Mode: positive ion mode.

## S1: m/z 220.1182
S, above 40% of base peak | 90.055 [C3H8NO2+],202.107 [C9H16NO4+ (H2O lost)],220.118 [C9H18NO5+ precursor]
M, 10-40% | 184.097 [C9H14NO3+ (2 H2O lost)],116.034 [C4H6NO3+ (piece *C(=O)NCCC(=O)O)],124.076 [C7H10NO+ (C2H8O4 lost)]
W, below 10% | 142.086 [C7H12NO2+ (C2H6O3 lost)],85.065 [C5H9O+],103.075 [C5H11O2+ (piece *C(O)C(C)(C)CO)],98.024 [C4H4NO2+],124.040
ID: Putatively pantothenic acid (C9H17NO5, [M+H]+): OCC(C)(C)C(O)C(=O)NCCC(=O)O. RT = 165 s

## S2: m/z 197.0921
S, above 40% of base peak | 127.087 [C6H11N2O+ (C3H2O2 lost)]
M, 10-40% | 197.092 [C9H13N2O3+ precursor],99.092 [C5H11N2+ (C4H2O3 lost)],155.082 [C7H11N2O2+ (C2H2O lost)]
W, below 10% | 85.040 [C3H5N2O+],82.065 [C5H8N+],113.034 [C4H5N2O2+ (C5H8O lost)]
ID: Composition C9H13N2O3+; not identified further. RT = 165 s

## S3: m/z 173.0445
S, above 40% of base peak | 127.039 [C6H7O3+ (CH2O2 lost)],155.034 [C7H7O4+ (H2O lost)],141.018 [C6H5O4+ (CH4O lost)],85.029 [C4H5O2+ (C3H4O3 lost)]
M, 10-40% | 123.008,95.013 [C5H3O2+ (C2H6O3 lost)],113.023 [C5H5O3+ (C2H4O2 lost)],97.028 [C5H5O2+ (C2H4O3 lost)]
W, below 10% | 149.940,83.049 [C5H7O+ (C2H2O4 lost)],114.091,156.065,99.044 [C5H7O2+ (C2H2O3 lost)],131.118
ID: Composition C7H9O5+; not identified further. RT = 166 s

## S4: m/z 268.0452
S, above 40% of base peak | 222.040 [C10H8NO5+ (CH2O2 lost)]
M, 10-40% | 194.045 [C9H8NO4+ (C2H2O3 lost)],268.046 [C11H10NO7+ precursor]
W, below 10% | 217.002
ID: Composition C11H10NO7+; not identified further. RT = 166 s

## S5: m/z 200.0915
S, above 40% of base peak | 154.086 [C8H12NO2+ (CH2O2 lost)]
M, 10-40% | 200.092 [C9H14NO4+ precursor],126.091 [C7H12NO+ (C2H2O3 lost)]
W, below 10% | 128.951,146.962,182.081 [C9H12NO3+ (H2O lost)]
ID: Best ion formula, uncertain: C9H14NO4+. RT = 166 s

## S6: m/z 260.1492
S, above 40% of base peak | 214.144 [C11H20NO3+ (CH2O2 lost)]
M, 10-40% | 260.149 [C12H22NO5+ precursor],196.133 [C11H18NO2+ (CH2O2 + H2O lost)],86.097 [C5H12N+]
W, below 10% | 242.139 [C12H20NO4+ (H2O lost)],140.071 [C7H10NO2+],127.063,128.071 [C6H10NO2+]
ID: Likely formula C12H21NO5 ([M+H]+, ion C12H22NO5+). RT = 169 s

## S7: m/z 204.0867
S, above 40% of base peak | 130.050 [C5H8NO3+ (C3H6O2 lost)],116.071 [C5H10NO2+ (C3H4O3 lost)]
M, 10-40% | 84.045 [C4H6NO+],162.076 [C6H12NO4+ (C2H2O lost)],98.060 [C5H8NO+],158.081 [C7H12NO3+ (CH2O2 lost)]
W, below 10% | 144.066 [C6H10NO3+ (C2H4O2 lost)],172.060 [C7H10NO4+ (CH4O lost)],126.055 [C6H8NO2+ (C2H6O3 lost)]
ID: Likely formula C8H13NO5 ([M+H]+, ion C8H14NO5+). Class: Carboxylic acids and derivatives. RT = 169 s

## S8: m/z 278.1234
S, above 40% of base peak | 130.086 [C6H12NO2+]
M, 10-40% | 112.076 [C6H10NO+],232.154,278.124 [C11H20NO7+ precursor],87.044 [C4H7O2+]
W, below 10% | 81.034 [C5H5O+],260.114 [C11H18NO6+ (H2O lost)]
ID: Best ion formula, uncertain: C11H20NO7+. RT = 170 s

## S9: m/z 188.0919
S, above 40% of base peak | 170.081 [C8H12NO3+ (H2O lost)]
M, 10-40% | 142.086 [C7H12NO2+ (CH2O2 lost)],188.092 [C8H14NO4+ precursor],82.065 [C5H8N+],128.071 [C6H10NO2+ (C2H4O2 lost)],110.060 [C6H8NO+ (C2H6O3 lost)],84.045 [C4H6NO+]
ID: Likely formula C8H13NO4 ([M+H]+, ion C8H14NO4+). RT = 170 s

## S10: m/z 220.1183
S, above 40% of base peak | 90.055 [C3H8NO2+],220.118 [C9H18NO5+ precursor],202.107 [C9H16NO4+ (H2O lost)]
M, 10-40% | 184.097 [C9H14NO3+ (2 H2O lost)],116.034 [C4H6NO3+ (piece *C(=O)NCCC(=O)O)],124.076 [C7H10NO+ (C2H8O4 lost)]
W, below 10% | 142.086 [C7H12NO2+ (C2H6O3 lost)],85.065 [C5H9O+],103.075 [C5H11O2+ (piece *C(O)C(C)(C)CO)],98.024 [C4H4NO2+],174.113 [C8H16NO3+ (CH2O2 lost)]
ID: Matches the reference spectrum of pantothenic acid. Formula C9H17NO5, ion [M+H]+, structure CC(C)(CO)C(O)C(=O)NCCC(=O)O. RT = 171 s

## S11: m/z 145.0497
S, above 40% of base peak | 85.065,113.060
M, 10-40% | 113.023 [C5H5O3+ (CH4O lost)],131.034 [C5H7O4+ (CH2 lost)],95.049,145.050 [C6H9O4+ precursor],103.039 [C4H7O3+ (C2H2O lost)]
W, below 10% | 85.029 [C4H5O2+ (C2H4O2 lost)],99.044 [C5H7O2+ (CH2O2 lost)],117.055 [C5H9O3+ (CO lost)],84.960,122.019
ID: Composition C6H9O4+; not identified further. RT = 172 s

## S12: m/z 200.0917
S, above 40% of base peak | 154.086 [C8H12NO2+ (CH2O2 lost)]
M, 10-40% | 200.092 [C9H14NO4+ precursor],126.091 [C7H12NO+ (C2H2O3 lost)]
W, below 10% | 128.951,146.961,84.044 [C4H6NO+]
ID: Composition C9H14NO4+; not identified further. RT = 172 s

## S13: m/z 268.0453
S, above 40% of base peak | 222.040 [C10H8NO5+ (CH2O2 lost)]
M, 10-40% | 194.045 [C9H8NO4+ (C2H2O3 lost)],268.046 [C11H10NO7+ precursor]
W, below 10% | 204.082
ID: Composition C11H10NO7+; not identified further. RT = 173 s

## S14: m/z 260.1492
S, above 40% of base peak | 214.144 [C11H20NO3+ (CH2O2 lost)]
M, 10-40% | 260.149 [C12H22NO5+ precursor],196.133 [C11H18NO2+ (CH2O2 + H2O lost)],86.097 [C5H12N+]
W, below 10% | 140.071 [C7H10NO2+],242.139 [C12H20NO4+ (H2O lost)],127.063
ID: Likely formula C12H21NO5 ([M+H]+, ion C12H22NO5+). RT = 174 s

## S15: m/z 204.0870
S, above 40% of base peak | 130.050 [C5H8NO3+ (C3H6O2 lost)],116.071 [C5H10NO2+ (C3H4O3 lost)]
M, 10-40% | 84.045 [C4H6NO+],162.076 [C6H12NO4+ (C2H2O lost)],98.060 [C5H8NO+],158.081 [C7H12NO3+ (CH2O2 lost)],144.065 [C6H10NO3+ (C2H4O2 lost)]
W, below 10% | 172.060 [C7H10NO4+ (CH4O lost)],126.055 [C6H8NO2+ (C2H6O3 lost)],145.049 [C6H9O4+ (C2H5NO lost)]
ID: Likely formula C8H13NO5 ([M+H]+, ion C8H14NO5+). RT = 176 s

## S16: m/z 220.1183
S, above 40% of base peak | 90.055 [C3H8NO2+],220.118 [C9H18NO5+ precursor],202.107 [C9H16NO4+ (H2O lost)]
M, 10-40% | 184.097 [C9H14NO3+ (2 H2O lost)],116.034 [C4H6NO3+ (piece *C(=O)NCCC(=O)O)],124.076 [C7H10NO+ (C2H8O4 lost)]
W, below 10% | 103.075 [C5H11O2+ (piece *C(O)C(C)(C)CO)],142.086 [C7H12NO2+ (C2H6O3 lost)],85.065 [C5H9O+],98.024 [C4H4NO2+],174.113 [C8H16NO3+ (CH2O2 lost)],95.049 [C6H7O+]
ID: [M+H]+, C9H17NO5, CC(C)(CO)C(O)C(=O)NCCC(=O)O, pantothenic acid [level 2]. RT = 176 s

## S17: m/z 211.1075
S, above 40% of base peak | 141.102 [C7H13N2O+ (C3H2O2 lost)],169.097 [C8H13N2O2+ (C2H2O lost)],211.107 [C10H15N2O3+ precursor],113.035 [C4H5N2O2+ (C6H10O lost)],85.040 [C3H5N2O+]
M, 10-40% | 183.113 [C9H15N2O2+ (CO lost)],113.108 [C6H13N2+ (C4H2O3 lost)],84.044 [C4H6NO+]
W, below 10% | 155.118 [C8H15N2O+ (C2O2 lost)],91.055 [C7H7+],80.948,138.092 [C8H12NO+ (C2H3NO2 lost)],104.113,86.097 [C5H12N+]
ID: Composition C10H15N2O3+; not identified further. RT = 177 s.
Chance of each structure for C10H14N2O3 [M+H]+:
1-acetyl-3-(2-methylpropylidene)piperazine-2,5-dione, CC(=O)N1CC(=O)NC(=CC(C)C)C1=O (0.10)
something else (0.90)

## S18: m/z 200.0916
S, above 40% of base peak | 154.086 [C8H12NO2+ (CH2O2 lost)]
M, 10-40% | 200.092 [C9H14NO4+ precursor],126.091 [C7H12NO+ (C2H2O3 lost)]
W, below 10% | 128.951,84.045 [C4H6NO+],146.962,130.050 [C5H8NO3+ (C4H6O lost)]
ID: Composition C9H14NO4+; not identified further. Class: Carboxylic acids and derivatives. RT = 178 s

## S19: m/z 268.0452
S, above 40% of base peak | 222.040 [C10H8NO5+ (CH2O2 lost)]
M, 10-40% | 194.045 [C9H8NO4+ (C2H2O3 lost)],268.045 [C11H10NO7+ precursor]
ID: Composition C11H10NO7+; not identified further. RT = 179 s

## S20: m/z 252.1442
S, above 40% of base peak | 217.107 [C10H17O5+ (H2O + NH3 lost)],117.055 [C5H9O3+]
M, 10-40% | 99.044 [C5H7O2+],145.050
W, below 10% | 127.039 [C6H7O3+],104.107,97.028 [C5H5O2+],252.144 [C10H22NO6+ precursor],101.060 [C5H9O2+],81.034 [C5H5O+]
ID: Composition C10H22NO6+; not identified further. RT = 179 s

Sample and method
Sample origin: Serratia plymuthica
Acquired on: Q-Exactive
Preparation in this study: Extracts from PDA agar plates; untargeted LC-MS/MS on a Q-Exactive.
Medium: PDA agar
Treatment: monoculture
Dataset: Fusarium - Serratia Interaction
Accession: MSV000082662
